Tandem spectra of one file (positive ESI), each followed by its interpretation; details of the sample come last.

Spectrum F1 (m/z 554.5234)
major, over 33%: 170.153 [C10H20NO+], 184.169 [C11H22NO+], 554.523 [C33H68N3O3+ (precursor)]
moderate, 8 to 33%: 100.112 [C6H14N+], 283.262 [C18H35O2+], 340.320 [C21H42NO2+], 401.148, 513.224
minor, up to 8%: 273.013, 490.208
Annotation?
Best formula C33H67N3O3 as [M+H]+; not identified further. RT = 8.1 min

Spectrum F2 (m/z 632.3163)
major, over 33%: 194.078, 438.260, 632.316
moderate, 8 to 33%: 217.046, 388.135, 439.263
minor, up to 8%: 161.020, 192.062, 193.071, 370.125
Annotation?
Unassigned. RT = 8.1 min

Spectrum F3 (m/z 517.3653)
major, over 33%: 149.074 [C5H13N2OS+], 310.273 [C19H36NO2+], 387.303 [C21H43N2O2S+], 499.355 [C27H51N2O4S+ (loss of H2O)]
moderate, 8 to 33%: 72.044 [C3H6NO+], 102.037 [C4H8NS+], 131.063 [C5H11N2S+], 132.047 [C5H10NOS+], 239.236 [C16H31O+], 261.126
What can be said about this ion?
Ion C27H53N2O5S+, likely [M+H]+ of C27H52N2O5S; structure open. Likely class: Fatty Acyls. RT = 8.1 min.
Possible structures for C27H52N2O5S [M+H]+ (probability): CCCCCCCCCCCCCCCC(=O)SCCNC(=O)CCNC(=O)C(O)C(C)(C)CO (in silico) 0.14; CC(C)CCCCCCCCCCCCC(=O)SCCNC(=O)CCNC(=O)C(O)C(C)(C)CO (in silico) 0.03; none of these 0.83

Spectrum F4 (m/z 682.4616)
major, over 33%: 100.112 [C6H14N+], 210.148 [C12H20NO2+], 228.159 [C12H22NO3+]
moderate, 8 to 33%: 200.164 [C11H22NO2+], 328.211 [C17H30NO5+]
minor, up to 8%: 211.152, 229.162, 455.310 [C24H43N2O6+], 555.361 [C29H51N2O8+]
Best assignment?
Level 2: Enniatin A | C36H63N3O9 | [M+H]+ | CN1C(=O)C(C(C)C)OC(=O)C(C(C)CC)N(C)C(=O)C(C(C)C)OC(=O)C(C(C)CC)N(C)C(=O)C(C(C)C)OC(=O)C1C(C)CC Regioisomers cannot be ruled out by MS2. Class: Organic acids and derivatives > Peptidomimetics. RT = 8.1 min

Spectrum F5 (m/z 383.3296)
major, over 33%: 69.070 [C5H9+], 83.085 [C6H11+], 383.329 [C27H43O+ (precursor)]
moderate, 8 to 33%: 133.101 [C10H13+], 145.101 [C11H13+], 149.132 [C11H17+], 151.111 [C10H15O+], 214.107, 224.164, 365.319 [C27H41+ (loss of H2O)]
What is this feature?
The ion is C27H43O+. RT = 8.1 min

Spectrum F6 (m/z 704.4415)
major, over 33%: 704.442 [C36H63N3NaO9+ (precursor)]
moderate, 8 to 33%: 350.192
minor, up to 8%: 184.073, 210.148 [C12H20NO2+], 232.130 [C12H19NNaO2+], 250.141 [C12H21NNaO3+], 351.195, 368.203, 477.293, 577.344 [C29H50N2NaO8+]
What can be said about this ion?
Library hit: Enniatin A; C36H63N3O9; [M+Na]+; CCC(C)C1C(=O)OC(C(C)C)C(=O)N(C)C(C(C)CC)C(=O)OC(C(C)C)C(=O)N(C)C(C(C)CC)C(=O)OC(C(C)C)C(=O)N1C. A positional isomer or stereoisomer could give the same spectrum. (Organic acids and derivatives / Peptidomimetics). RT = 8.1 min

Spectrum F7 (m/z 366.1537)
major, over 33%: 172.096 [C8H14NO3+]
moderate, 8 to 33%: 121.028 [C7H5O2+], 177.054 [C10H9O3+], 179.070 [C10H11O3+]
minor, up to 8%: 69.070 [C5H9+], 81.070 [C6H9+], 86.096 [C5H12N+], 139.039 [C7H7O3+], 224.128 [C12H18NO3+], 232.132 [C14H18NO2+]
What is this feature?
Ion C18H24NO7+, likely [M+H]+ of C18H23NO7; structure open. RT = 8.1 min

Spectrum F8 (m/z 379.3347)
major, over 33%: 69.070 [C5H9+], 168.101
moderate, 8 to 33%: 57.070 [C4H9+], 81.070 [C6H9+], 83.085 [C6H11+], 125.132 [C9H17+], 145.101 [C11H13+], 159.116 [C12H15+], 213.163 [C16H21+], 379.335 [C28H43+ (precursor)]
Identity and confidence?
The ion is C28H43+. Likely class: Steroids and steroid derivatives. RT = 8.1 min.
Possible structures (probability): Ergosterol, CC(C)C(C)C=CC(C)C1CCC2C3=CC=C4CC(O)CCC4(C)C3CCC21C as [M+H-H2O]+ 0.26; CC(C)C(C)C=CC(C)C1CCC2C3C(O)C=C4CC(O)CCC4(C)C3CCC12C as [M+H-2H2O]+ 0.08; CC1=C(C=CC2=CCCC3(C)C2CCC3C(C)C=CC(C)C(C)C)CC(O)CC1 as [M+H-H2O]+ 0.04; ergosta-7,22-diene-3beta,6beta-diol, CC(C)C(C)C=CC(C)C1CCC2C3=CC(O)C4CC(O)CCC4(C)C3CCC21C as [M+H-2H2O]+ 0.03; none of these 0.59

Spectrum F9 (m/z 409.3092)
major, over 33%: 71.049 [C4H7O+], 409.310 [C28H41O2+ (precursor)]
moderate, 8 to 33%: 69.070 [C5H9+], 95.085 [C7H11+], 123.116 [C9H15+], 211.148 [C16H19+], 214.107, 269.189 [C19H25O+]
minor, up to 8%: 81.070 [C6H9+], 83.085 [C6H11+]
What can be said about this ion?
The ion is C28H41O2+. Likely class: Steroids and steroid derivatives. RT = 8.2 min

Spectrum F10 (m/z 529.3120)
major, over 33%: 249.073 [C11H14NaO5+], 529.312 [C29H46NaO7+ (precursor)]
moderate, 8 to 33%: 217.047 [C10H10NaO4+]
minor, up to 8%: 151.039 [C8H7O3+], 221.078 [C10H14NaO4+], 250.076, 289.024, 303.228 [C18H32NaO2+], 417.160, 497.286 [C28H42NaO6+ (loss of CH4O)]
Identity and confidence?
Ion C29H46NaO7+, likely [M+Na]+ of C29H46O7; structure open. RT = 8.2 min

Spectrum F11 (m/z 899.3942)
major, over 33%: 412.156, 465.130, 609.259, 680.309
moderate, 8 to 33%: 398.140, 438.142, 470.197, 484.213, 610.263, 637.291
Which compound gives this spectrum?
No annotation. RT = 8.2 min

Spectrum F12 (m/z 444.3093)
major, over 33%: 214.107 [C10H16NO4+]
moderate, 8 to 33%: 170.117 [C9H16NO2+], 182.117 [C10H16NO2+], 196.096 [C10H14NO3+], 196.133 [C11H18NO2+], 340.226 [C22H30NO2+], 358.237 [C22H32NO3+ (loss of C5H10O)], 394.273 [C26H36NO2+ (loss of CH6O2)], 412.283 [C26H38NO3+ (loss of CH4O)], 444.310 [C27H42NO4+ (precursor)]
Which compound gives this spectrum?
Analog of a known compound (CCC(C)c1c(O)c(C(=O)C2C3C(C)CC(C)CC3C=CC2C2(C)OC2C)c(O)n1C); mass difference +14.0157, +CH2. 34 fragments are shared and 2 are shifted. Likely C27H41NO4, observed as [M+H]+. Reads as one more CH2 (methylated form or homolog). The scaffold is a hypothesis. RT = 8.2 min

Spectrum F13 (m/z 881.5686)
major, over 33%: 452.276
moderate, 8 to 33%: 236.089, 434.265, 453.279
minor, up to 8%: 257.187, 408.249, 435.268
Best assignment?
Unassigned. RT = 8.3 min

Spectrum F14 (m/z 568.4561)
major, over 33%: 102.091 [C5H12NO+], 123.116 [C9H15+], 311.293 [C20H39O2+], 368.351 [C23H46NO2+], 568.455 [C33H62NO6+ (precursor)]
moderate, 8 to 33%: 81.070 [C6H9+], 369.354
minor, up to 8%: 62.060 [C2H8NO+], 84.081 [C5H10N+], 312.297
Which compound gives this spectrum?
Ion C33H62NO6+, likely [M+H]+ of C33H61NO6; structure open. Likely class: Fatty Acyls. RT = 8.3 min.
Possible structures for C33H61NO6 [M+H]+ (probability): CCCCCCCCCCCCCCCCCC(=O)OCCN1C(C)(C)CC(OC(=O)CCC(=O)O)CC1(C)C (in silico) 0.22; none of these 0.78

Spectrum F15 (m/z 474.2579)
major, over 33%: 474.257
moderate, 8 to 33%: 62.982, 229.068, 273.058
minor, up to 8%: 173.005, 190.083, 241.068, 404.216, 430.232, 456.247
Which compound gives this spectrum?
Not annotated. RT = 8.3 min

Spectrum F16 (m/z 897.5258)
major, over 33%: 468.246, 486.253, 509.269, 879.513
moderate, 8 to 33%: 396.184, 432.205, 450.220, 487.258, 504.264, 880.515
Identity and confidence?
No confident match or formula. RT = 8.3 min

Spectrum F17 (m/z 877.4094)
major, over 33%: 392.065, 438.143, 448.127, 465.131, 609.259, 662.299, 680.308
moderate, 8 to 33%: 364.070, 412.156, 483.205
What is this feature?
No confident match or formula. RT = 8.4 min

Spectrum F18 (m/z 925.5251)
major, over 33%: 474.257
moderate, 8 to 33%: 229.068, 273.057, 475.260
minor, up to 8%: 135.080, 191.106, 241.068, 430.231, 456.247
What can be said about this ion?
Not annotated. RT = 8.4 min

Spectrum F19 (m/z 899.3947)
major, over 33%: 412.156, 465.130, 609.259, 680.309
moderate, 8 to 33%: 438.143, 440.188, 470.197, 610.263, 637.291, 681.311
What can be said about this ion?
No confident match or formula. RT = 8.4 min

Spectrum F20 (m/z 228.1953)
major, over 33%: 81.070 [C6H9+], 83.085 [C6H11+], 95.085 [C7H11+], 109.101 [C8H13+], 175.148 [C13H19+ (loss of 2 H2O + NH3)]
moderate, 8 to 33%: 67.054 [C5H7+], 69.070 [C5H9+], 97.101 [C7H13+], 133.101 [C10H13+ (loss of C3H13NO2)], 193.158 [C13H21O+ (loss of H2O + NH3)]
What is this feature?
The ion is C13H26NO2+. Likely class: Fatty Acyls. RT = 8.5 min

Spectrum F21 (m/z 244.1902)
major, over 33%: 69.070 [C5H9+], 81.070 [C6H9+], 83.085 [C6H11+], 95.085 [C7H11+], 97.101 [C7H13+], 121.101 [C9H13+], 163.148 [C12H19+ (loss of CH7NO3)], 181.158 [C12H21O+ (loss of CH5NO2)]
moderate, 8 to 33%: 55.054 [C4H7+], 107.085 [C8H11+]
Best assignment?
Level 3: related to the [M+H]+ ion of Brassylic acid, O=C(O)CCCCCCCCCCCC(=O)O, with +HN -O (-0.9840 Da). (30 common, 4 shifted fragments) That gives C13H25NO3 ([M+H]+). Reads as O replaced by NH (such as acid to amide). The scaffold is a hypothesis. RT = 8.5 min

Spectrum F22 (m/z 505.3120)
major, over 33%: 249.073 [C11H14NaO5+], 505.312 [C27H46NaO7+ (precursor)]
moderate, 8 to 33%: 217.047 [C10H10NaO4+]
minor, up to 8%: 151.039 [C8H7O3+], 221.078 [C10H14NaO4+], 250.076, 463.276, 463.321, 473.286 [C26H42NaO6+ (loss of CH4O)]
Annotation?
Ion C27H46NaO7+, likely [M+Na]+ of C27H46O7; structure open. RT = 8.5 min

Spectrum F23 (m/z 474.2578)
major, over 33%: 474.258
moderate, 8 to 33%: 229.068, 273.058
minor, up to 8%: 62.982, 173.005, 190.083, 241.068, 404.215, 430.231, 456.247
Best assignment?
Unassigned. RT = 8.5 min

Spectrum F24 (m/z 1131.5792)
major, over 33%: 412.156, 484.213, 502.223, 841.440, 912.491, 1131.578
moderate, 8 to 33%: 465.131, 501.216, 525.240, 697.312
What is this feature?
Unknown. RT = 8.5 min

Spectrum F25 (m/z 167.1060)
major, over 33%: 167.106 [C10H15O2+ (precursor)]
moderate, 8 to 33%: 79.054 [C6H7+ (loss of C4H8O2)], 81.070 [C6H9+ (loss of C4H6O2)], 93.070 [C7H9+ (loss of C3H6O2)], 97.065 [C6H9O+ (loss of C4H6O)], 107.085 [C8H11+ (loss of C2H4O2)], 111.044 [C6H7O2+ (loss of C4H8)], 121.101 [C9H13+ (loss of CH2O2)], 125.059 [C7H9O2+ (loss of C3H6)], 149.096 [C10H13O+ (loss of H2O)]
Annotation?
The ion is C10H15O2+. RT = 8.5 min

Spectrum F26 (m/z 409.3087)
major, over 33%: 69.070 [C5H9+]
moderate, 8 to 33%: 57.070 [C4H9+], 83.085 [C6H11+], 125.132 [C9H17+], 267.174 [C19H23O+], 409.309 [C28H41O2+ (precursor)]
minor, up to 8%: 171.116 [C13H15+], 183.116 [C14H15+], 249.163 [C19H21+], 265.158 [C19H21O+]
Annotation?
The ion is C28H41O2+. RT = 8.6 min.
Possible structures for C28H40O2 [M+H]+ (probability): Tricholimbrin C, Cc1c2c(cc3c1CCC1(C)C3C(=O)CC1C(C)C=CC(C)C(C)C)CCC(O)C2 0.08; Citreoanthrasteroide A, Cc1c2c(cc3c1C(=O)CC1(C)C3CCC1C(C)C=CC(C)C(C)C)CCC(O)C2 0.03; none of these 0.89

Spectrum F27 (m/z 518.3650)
major, over 33%: 169.049 [C8H9O4+], 195.065 [C10H11O4+], 197.080 [C10H13O4+], 223.060 [C11H11O5+], 241.070 [C11H13O6+], 297.132
moderate, 8 to 33%: 149.059 [C9H9O2+], 151.075 [C9H11O2+], 213.075 [C10H13O5+], 427.267
Best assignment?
Ion C27H52NO8+, likely [M+NH4]+ of C27H48O8; structure open. RT = 8.6 min

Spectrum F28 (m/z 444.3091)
major, over 33%: 214.107 [C10H16NO4+], 426.300 [C27H40NO3+ (loss of H2O)]
moderate, 8 to 33%: 170.117 [C9H16NO2+], 182.117 [C10H16NO2+], 228.122 [C11H18NO4+], 231.210 [C17H27+], 388.283 [C24H38NO3+ (loss of C3H4O)], 408.289 [C27H38NO2+ (loss of 2 H2O)], 427.302, 444.310 [C27H42NO4+ (precursor)]
What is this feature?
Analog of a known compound (CCC(C)c1c(O)c(C(=O)C2C3C(C)CC(C)CC3C=CC2C2(C)OC2C)c(O)n1C); mass difference +14.0157, +CH2. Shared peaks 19, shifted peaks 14. That gives C27H41NO4 ([M+H]+). Probably one more CH2 (methylated form or homolog); the site is not known. Treat the relationship as a lead only. RT = 8.6 min

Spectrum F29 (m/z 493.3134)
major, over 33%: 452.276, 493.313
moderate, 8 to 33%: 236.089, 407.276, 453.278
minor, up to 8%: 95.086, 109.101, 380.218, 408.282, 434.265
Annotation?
No confident match or formula. RT = 8.6 min

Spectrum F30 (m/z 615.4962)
major, over 33%: 67.054 [C5H7+], 81.070 [C6H9+], 95.085 [C7H11+], 615.497 [C39H67O5+ (precursor)]
moderate, 8 to 33%: 69.070 [C5H9+], 93.070 [C7H9+], 107.085 [C8H11+], 109.101 [C8H13+], 119.085 [C9H11+], 121.101 [C9H13+]
Identity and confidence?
The ion is C39H67O5+. Likely class: Glycerolipids. RT = 8.6 min

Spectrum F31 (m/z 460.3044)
major, over 33%: 161.132 [C12H17+], 168.101 [C9H14NO2+], 428.278 [C26H38NO4+ (loss of CH4O)]
moderate, 8 to 33%: 105.070 [C8H9+], 180.101 [C10H14NO2+], 189.127 [C13H17O+], 194.081 [C10H12NO3+], 194.117 [C11H16NO2+], 212.091 [C10H14NO4+], 261.184 [C17H25O2+]
Annotation?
The ion is C27H42NO5+. RT = 8.7 min

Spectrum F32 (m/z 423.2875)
major, over 33%: 179.143 [C12H19O+]
moderate, 8 to 33%: 95.085 [C7H11+], 119.085 [C9H11+], 161.132 [C12H17+]
minor, up to 8%: 55.018 [C3H3O+], 69.070 [C5H9+], 105.070 [C8H9+], 107.085 [C8H11+], 121.101 [C9H13+], 180.146
What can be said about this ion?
The ion is C28H39O3+. RT = 8.7 min

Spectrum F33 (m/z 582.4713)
major, over 33%: 102.091 [C5H12NO+], 311.293 [C20H39O2+], 368.351 [C23H46NO2+], 582.470 [C34H64NO6+ (precursor)]
moderate, 8 to 33%: 81.070 [C6H9+], 115.039 [C5H7O3+], 123.116 [C9H15+], 182.153 [C11H20NO+], 369.354
minor, up to 8%: 84.081 [C5H10N+]
What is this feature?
The ion is C34H64NO6+. RT = 8.7 min

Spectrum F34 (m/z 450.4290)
major, over 33%: 368.351 [C23H46NO2+ (loss of C6H10)]
moderate, 8 to 33%: 102.091 [C5H12NO+], 311.293 [C20H39O2+], 369.354, 450.430 [C29H56NO2+ (precursor)]
minor, up to 8%: 84.081 [C5H10N+], 312.297
Best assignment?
The ion is C29H56NO2+. RT = 8.7 min

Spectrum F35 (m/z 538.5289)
major, over 33%: 156.138 [C9H18NO+], 538.529 [C33H68N3O2+ (precursor)]
moderate, 8 to 33%: 170.153 [C10H20NO+], 184.169 [C11H22NO+]
minor, up to 8%: 72.081 [C4H10N+], 87.044 [C4H7O2+], 157.141, 236.127, 366.372 [C24H48NO+], 521.503 [C33H65N2O2+ (loss of NH3)]
Best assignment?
Ion C33H68N3O2+, likely [M+H]+ of C33H67N3O2; structure open. Likely class: Fatty Acyls. RT = 8.7 min

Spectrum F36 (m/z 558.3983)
major, over 33%: 59.061, 81.070 [C6H9+], 95.085 [C7H11+], 181.049 [C9H9O4+], 253.070 [C12H13O6+], 263.127 [C15H19O4+], 309.132, 439.268
moderate, 8 to 33%: 67.054 [C5H7+], 109.101 [C8H13+]
Which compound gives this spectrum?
Ion C30H56NO8+, likely [M+NH4]+ of C30H52O8; structure open. Likely class: Carboxylic acids and derivatives. RT = 8.7 min

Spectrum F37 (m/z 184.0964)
major, over 33%: 81.070 [C6H9+], 121.101, 125.059 [C7H9O2+ (loss of C2H5NO)], 139.075 [C8H11O2+ (loss of CH3NO)], 184.096 [C9H14NO3+ (precursor)]
moderate, 8 to 33%: 67.054 [C5H7+], 123.116, 141.054 [C7H9O3+ (loss of C2H5N)], 167.070 [C9H11O3+ (loss of NH3)], 167.106
What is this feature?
The ion is C9H14NO3+. RT = 8.8 min

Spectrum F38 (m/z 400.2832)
major, over 33%: 156.101 [C8H14NO2+], 200.091, 214.107, 382.273 [C25H36NO2+ (loss of H2O)], 400.284 [C25H38NO3+ (precursor)]
moderate, 8 to 33%: 182.117 [C10H16NO2+], 187.148 [C14H19+], 196.133 [C11H18NO2+], 201.163 [C15H21+], 203.179 [C15H23+]
Best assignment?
Ion C25H38NO3+, likely [M+H]+ of C25H37NO3; structure open. RT = 8.8 min.
Possible structures for C25H37NO3 [M+H]+ (probability): CC=C(C)C1C(C)=CC2CCCC(C)C2C1C(=O)C1=C(O)C(C(C)C)N(C)C1=O 0.42; CC=C(C)C1C(C)=CC2CCCC(C)C2C1C(O)=C1C(=O)NC(C(C)CC)C1=O (in silico) 0.04; none of these 0.54

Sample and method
Organism or sample type: Alternaria
MS platform: Q Exactive
Material: fungal culture extract
Time: 3 weeks
Method: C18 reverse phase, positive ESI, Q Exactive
Extract: ethyl acetate
Project: Chemical and Genetic Fungal Diversity
